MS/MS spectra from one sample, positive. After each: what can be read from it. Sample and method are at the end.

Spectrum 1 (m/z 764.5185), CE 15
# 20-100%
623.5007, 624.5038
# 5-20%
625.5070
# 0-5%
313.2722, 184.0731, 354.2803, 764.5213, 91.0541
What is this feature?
PE 38:6, C43H74NO8P, [M+H]+; phosphatidylethanolamine by its class-specific fragments. It comes off at 550 s.
Fragment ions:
  313.2722 C19H37O3+
  764.5213 C43H75NO8P+ precursor

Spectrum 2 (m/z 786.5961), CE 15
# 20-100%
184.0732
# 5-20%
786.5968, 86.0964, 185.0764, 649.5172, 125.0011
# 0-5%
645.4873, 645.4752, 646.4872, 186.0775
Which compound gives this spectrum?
Level 3: PC 36:2 | C44H84NO8P | [M+H]+. Only the total of carbons and double bonds is known. It comes off at 551 s.
Fragment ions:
  86.0964 C5H12N+
  184.0732 C5H15NO4P+
  645.4873 C36H70O7P+ (C8H15NO lost)
  786.5968 C44H85NO8P+ precursor

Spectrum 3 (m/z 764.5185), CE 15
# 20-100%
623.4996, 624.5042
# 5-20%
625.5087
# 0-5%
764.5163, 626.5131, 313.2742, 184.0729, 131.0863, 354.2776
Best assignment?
Level 3: PE 38:6 | C43H74NO8P | [M+H]+. It comes off at 559 s.

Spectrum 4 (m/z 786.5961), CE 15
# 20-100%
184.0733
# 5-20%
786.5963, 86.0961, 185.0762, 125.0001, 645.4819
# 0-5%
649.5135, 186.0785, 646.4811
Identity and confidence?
phosphatidylcholine; PC 36:2; C44H84NO8P; [M+H]+. It comes off at 560 s.
Fragment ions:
  86.0961 C5H12N+
  125.0001 C2H6O4P+
  184.0733 C5H15NO4P+
  645.4819 C36H70O7P+ (C8H15NO lost)
  649.5135 C36H74O7P+ (C8H11NO lost)
  786.5963 C44H85NO8P+ precursor

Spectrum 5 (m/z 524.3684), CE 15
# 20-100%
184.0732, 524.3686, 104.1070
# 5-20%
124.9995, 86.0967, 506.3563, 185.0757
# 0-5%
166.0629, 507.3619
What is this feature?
LPC 18:0, C26H54NO7P, [M+H]+; lysophosphatidylcholine by its class-specific fragments. It comes off at 568 s.
Fragment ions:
  86.0967 C5H12N+
  104.1070 C5H14NO+
  124.9995 C2H6O4P+
  166.0629 C5H13NO3P+
  184.0732 C5H15NO4P+
  524.3686 C26H55NO7P+ precursor

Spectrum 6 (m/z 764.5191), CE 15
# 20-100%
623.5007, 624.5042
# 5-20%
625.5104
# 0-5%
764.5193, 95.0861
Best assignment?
[M+H]+ of PE 38:6, C43H74NO8P (rule-based lipid annotation). Sum composition; the individual chains are not resolved. It comes off at 580 s.

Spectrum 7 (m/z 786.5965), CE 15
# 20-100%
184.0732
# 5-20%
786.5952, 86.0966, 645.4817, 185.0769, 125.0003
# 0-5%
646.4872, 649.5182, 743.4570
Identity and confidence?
phosphatidylcholine; PC 36:2; C44H84NO8P; [M+H]+. It comes off at 581 s.
Fragment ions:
  86.0966 C5H12N+
  125.0003 C2H6O4P+
  184.0732 C5H15NO4P+
  786.5952 C44H85NO8P+ precursor

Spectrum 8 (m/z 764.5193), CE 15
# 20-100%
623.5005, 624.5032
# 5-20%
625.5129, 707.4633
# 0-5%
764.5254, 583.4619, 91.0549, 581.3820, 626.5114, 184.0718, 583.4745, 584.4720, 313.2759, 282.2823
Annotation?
Lipid: PE 38:6 (C43H74NO8P, [M+H]+). It comes off at 589 s.
Fragment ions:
  707.4633 C40H68O8P+ (C3H7N lost)
  764.5254 C43H75NO8P+ precursor

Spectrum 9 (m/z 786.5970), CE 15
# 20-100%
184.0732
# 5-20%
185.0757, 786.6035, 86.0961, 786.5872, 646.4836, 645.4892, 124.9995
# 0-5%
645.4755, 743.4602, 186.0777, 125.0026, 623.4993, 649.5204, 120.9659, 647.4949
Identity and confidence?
Lipid: PC 36:2 (C44H84NO8P, [M+H]+). Sum composition; the individual chains are not resolved. It comes off at 589 s.
Fragment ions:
  86.0961 C5H12N+
  124.9995 C2H6O4P+
  184.0732 C5H15NO4P+
  645.4892 C36H70O7P+ (C8H15NO lost)
  646.4836 C35H69NO7P+ (C9H16O lost)
  786.6035 C44H85NO8P+ precursor

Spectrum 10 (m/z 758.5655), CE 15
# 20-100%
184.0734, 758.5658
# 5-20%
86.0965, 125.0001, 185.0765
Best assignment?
[M+H]+ of PC 34:2, C42H80NO8P. Estimated probability 0.99. It comes off at 611 s.
Fragment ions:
  86.0965 C5H12N+
  125.0001 C2H6O4P+
  184.0734 C5H15NO4P+
  758.5658 C42H81NO8P+ precursor

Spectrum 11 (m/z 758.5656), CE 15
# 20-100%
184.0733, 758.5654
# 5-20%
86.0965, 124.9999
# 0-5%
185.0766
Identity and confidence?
[M+H]+ of PC 34:2, C42H80NO8P. Estimated probability 0.99. It comes off at 620 s.
Fragment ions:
  86.0965 C5H12N+
  124.9999 C2H6O4P+
  184.0733 C5H15NO4P+
  758.5654 C42H81NO8P+ precursor

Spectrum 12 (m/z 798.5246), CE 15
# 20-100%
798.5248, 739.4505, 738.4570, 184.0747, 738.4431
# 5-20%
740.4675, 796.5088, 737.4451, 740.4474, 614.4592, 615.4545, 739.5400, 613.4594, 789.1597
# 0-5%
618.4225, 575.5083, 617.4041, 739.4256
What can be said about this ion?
Not annotated. It comes off at 626 s.

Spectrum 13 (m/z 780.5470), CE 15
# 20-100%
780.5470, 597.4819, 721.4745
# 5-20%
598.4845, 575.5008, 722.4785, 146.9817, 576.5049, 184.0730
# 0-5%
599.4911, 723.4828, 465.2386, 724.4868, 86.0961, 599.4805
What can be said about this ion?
The ion is C42H80NNaO8P+. Class: Glycerophospholipids. Estimated probability 0.98. It comes off at 628 s.
Fragment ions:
  146.9817 C2H5NaO4P+
  465.2386 C23H39NaO6P+
  721.4745 C39H71NaO8P+ (C3H9N lost)
  780.5470 C42H80NNaO8P+ precursor

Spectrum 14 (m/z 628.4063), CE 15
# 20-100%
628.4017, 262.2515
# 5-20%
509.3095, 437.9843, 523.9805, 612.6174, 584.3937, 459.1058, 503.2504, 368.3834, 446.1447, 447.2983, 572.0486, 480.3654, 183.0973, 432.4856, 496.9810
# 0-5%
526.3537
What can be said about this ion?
No confident match or formula. It comes off at 634 s.

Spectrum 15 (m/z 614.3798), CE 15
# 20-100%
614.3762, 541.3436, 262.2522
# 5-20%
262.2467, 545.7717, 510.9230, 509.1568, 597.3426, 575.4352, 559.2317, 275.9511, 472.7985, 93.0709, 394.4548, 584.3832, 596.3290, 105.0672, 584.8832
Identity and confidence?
No confident match or formula. It comes off at 635 s.

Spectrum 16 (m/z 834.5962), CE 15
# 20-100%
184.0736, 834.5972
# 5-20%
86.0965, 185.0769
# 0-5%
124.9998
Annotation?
[M+H]+ of PC 40:6, C48H84NO8P. Estimated probability 0.98. It comes off at 643 s.
Fragment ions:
  86.0965 C5H12N+
  124.9998 C2H6O4P+
  184.0736 C5H15NO4P+
  834.5972 C48H85NO8P+ precursor

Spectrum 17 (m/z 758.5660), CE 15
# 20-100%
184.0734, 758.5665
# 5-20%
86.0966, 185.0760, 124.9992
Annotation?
Level 3: PC 34:2 | C42H80NO8P | [M+H]+. It comes off at 645 s.
Fragment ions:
  86.0966 C5H12N+
  124.9992 C2H6O4P+
  184.0734 C5H15NO4P+
  758.5665 C42H81NO8P+ precursor

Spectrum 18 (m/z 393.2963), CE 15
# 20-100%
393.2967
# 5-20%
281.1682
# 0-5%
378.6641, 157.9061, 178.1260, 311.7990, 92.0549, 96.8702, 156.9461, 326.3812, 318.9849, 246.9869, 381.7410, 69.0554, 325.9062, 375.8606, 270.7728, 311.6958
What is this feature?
No confident match or formula. It comes off at 648 s.

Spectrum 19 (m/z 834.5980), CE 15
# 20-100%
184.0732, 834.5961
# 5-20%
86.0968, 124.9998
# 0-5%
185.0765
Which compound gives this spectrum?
Level 3: PC 40:6 | C48H84NO8P | [M+H]+. It comes off at 649 s.
Fragment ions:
  86.0968 C5H12N+
  124.9998 C2H6O4P+
  184.0732 C5H15NO4P+
  834.5961 C48H85NO8P+ precursor

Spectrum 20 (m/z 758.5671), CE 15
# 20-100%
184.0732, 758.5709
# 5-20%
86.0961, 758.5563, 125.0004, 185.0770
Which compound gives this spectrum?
[M+H]+ of PC 34:2, C42H80NO8P (rule-based lipid annotation). It comes off at 653 s.
Fragment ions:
  86.0961 C5H12N+
  125.0004 C2H6O4P+
  184.0732 C5H15NO4P+
  758.5709 C42H81NO8P+ precursor

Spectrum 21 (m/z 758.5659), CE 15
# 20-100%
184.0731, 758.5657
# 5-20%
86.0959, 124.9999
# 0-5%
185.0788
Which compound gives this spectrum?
Lipid: PC 34:2 (C42H80NO8P, [M+H]+). It comes off at 661 s.
Fragment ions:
  86.0959 C5H12N+
  124.9999 C2H6O4P+
  184.0731 C5H15NO4P+
  758.5657 C42H81NO8P+ precursor

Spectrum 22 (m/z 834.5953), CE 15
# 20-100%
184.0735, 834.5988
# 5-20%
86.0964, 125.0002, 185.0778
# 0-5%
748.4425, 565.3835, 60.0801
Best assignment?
[M+H]+ of PC 40:6, C48H84NO8P (rule-based lipid annotation). It comes off at 665 s.
Fragment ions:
  86.0964 C5H12N+
  125.0002 C2H6O4P+
  184.0735 C5H15NO4P+
  834.5988 C48H85NO8P+ precursor

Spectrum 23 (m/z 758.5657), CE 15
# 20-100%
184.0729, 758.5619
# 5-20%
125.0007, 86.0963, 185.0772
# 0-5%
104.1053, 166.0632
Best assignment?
phosphatidylcholine; PC 34:2; C42H80NO8P; [M+H]+. It comes off at 668 s.
Fragment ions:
  86.0963 C5H12N+
  125.0007 C2H6O4P+
  184.0729 C5H15NO4P+
  758.5619 C42H81NO8P+ precursor

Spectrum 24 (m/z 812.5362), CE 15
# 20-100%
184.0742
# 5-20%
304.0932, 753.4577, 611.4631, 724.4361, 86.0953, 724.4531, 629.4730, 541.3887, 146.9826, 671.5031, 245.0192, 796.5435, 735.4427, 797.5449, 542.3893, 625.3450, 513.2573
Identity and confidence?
The ion is C42H80NNaO10P+. This ion alone may not settle the call. Estimated probability 0.92. It comes off at 671 s.
Fragment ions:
  146.9826 C2H5NaO4P+
  245.0192 C7H11NaO6P+
  513.2573 C24H43NaO8P+
  625.3450 C31H55NaO9P+ (C11H25NO lost)
  724.4531 C37H68NNaO9P+ (C5H12O lost)

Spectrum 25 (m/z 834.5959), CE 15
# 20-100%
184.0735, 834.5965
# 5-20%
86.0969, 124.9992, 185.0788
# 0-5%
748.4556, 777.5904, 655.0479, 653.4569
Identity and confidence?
Fragments are those of a phosphatidylcholine. Mass fits PC 40:6, C48H84NO8P, as [M+H]+. It comes off at 674 s.
Fragment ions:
  86.0969 C5H12N+
  124.9992 C2H6O4P+
  184.0735 C5H15NO4P+
  834.5965 C48H85NO8P+ precursor

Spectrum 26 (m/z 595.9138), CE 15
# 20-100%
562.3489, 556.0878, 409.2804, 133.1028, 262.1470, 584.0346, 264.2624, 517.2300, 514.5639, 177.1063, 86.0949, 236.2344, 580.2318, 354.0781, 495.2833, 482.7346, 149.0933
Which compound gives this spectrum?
No confident match or formula. It comes off at 683 s.

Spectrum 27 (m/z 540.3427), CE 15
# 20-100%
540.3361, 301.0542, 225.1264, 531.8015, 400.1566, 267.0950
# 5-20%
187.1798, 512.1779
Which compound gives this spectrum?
No annotation. It comes off at 686 s.

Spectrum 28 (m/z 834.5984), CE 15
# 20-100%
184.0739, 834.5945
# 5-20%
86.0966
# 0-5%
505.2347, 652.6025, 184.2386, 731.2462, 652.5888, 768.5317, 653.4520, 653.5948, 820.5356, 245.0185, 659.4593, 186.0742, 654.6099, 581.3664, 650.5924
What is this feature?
Fragments are those of a phosphatidylcholine. Mass fits PC 40:6, C48H84NO8P, as [M+H]+. Sum composition; the individual chains are not resolved. It comes off at 691 s.
Fragment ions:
  86.0966 C5H12N+
  184.0739 C5H15NO4P+
  652.5888 C40H78NO5+ (C8H7O3P lost)
  652.6025 C44H78NO2+ (C4H7O6P lost)
  834.5945 C48H85NO8P+ precursor

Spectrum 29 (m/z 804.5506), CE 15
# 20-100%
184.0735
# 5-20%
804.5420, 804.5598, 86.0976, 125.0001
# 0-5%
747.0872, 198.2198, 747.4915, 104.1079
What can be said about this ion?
[M+H]+ of PC 38:7, C46H78NO8P (rule-based lipid annotation). It comes off at 701 s.
Fragment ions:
  125.0001 C2H6O4P+
  184.0735 C5H15NO4P+
  804.5598 C46H79NO8P+ precursor

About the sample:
Mass spectrometer: Waters SYNAPT G2-S
